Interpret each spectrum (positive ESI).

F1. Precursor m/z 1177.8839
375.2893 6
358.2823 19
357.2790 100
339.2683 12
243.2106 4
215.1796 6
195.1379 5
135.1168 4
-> Unknown. tR 5.0 min.

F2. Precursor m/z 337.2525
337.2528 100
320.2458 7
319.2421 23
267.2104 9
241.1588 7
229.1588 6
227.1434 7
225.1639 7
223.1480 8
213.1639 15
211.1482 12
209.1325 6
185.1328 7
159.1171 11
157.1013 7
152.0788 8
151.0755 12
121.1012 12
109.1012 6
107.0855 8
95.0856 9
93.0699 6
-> Ion formula probably C24H33O+. Possibly formed in the source. Estimated probability 0.60. tR 5.0 min.
Assigned peaks: 93.0699 = C7H9+; 95.0856 = C7H11+; 107.0855 = C8H11+; 109.1012 = C8H13+; 157.1013 = C12H13+; 159.1171 = C12H15+; 185.1328 = C14H17+; 209.1325 = C16H17+; 211.1482 = C16H19+; 213.1639 = C16H21+; 223.1480 = C17H19+; 225.1639 = C17H21+; 227.1434 = C16H19O+; 229.1588 = C16H21O+; 241.1588 = C17H21O+; 267.2104 = C20H27+; 319.2421 = C24H31+; 337.2528 = C24H33O+ precursor

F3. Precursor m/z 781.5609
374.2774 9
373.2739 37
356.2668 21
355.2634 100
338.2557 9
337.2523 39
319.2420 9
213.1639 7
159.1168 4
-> The ion is C48H77O8+. Class: Steroids and steroid derivatives. Another ion of the same compound would help confirm this. Estimated probability 0.93. tR 5.0 min.
Assigned peaks: 159.1168 = C12H15+; 213.1639 = C16H21+; 319.2420 = C24H31+; 337.2523 = C24H33O+; 355.2634 = C24H35O2+; 373.2739 = C24H37O3+

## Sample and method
Source: Rattus norvegicus
MS platform: Q Exactive
Study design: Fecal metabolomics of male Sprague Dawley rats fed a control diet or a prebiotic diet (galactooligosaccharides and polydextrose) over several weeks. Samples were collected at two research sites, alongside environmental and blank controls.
Material: feces
Study: ONR RatStudy
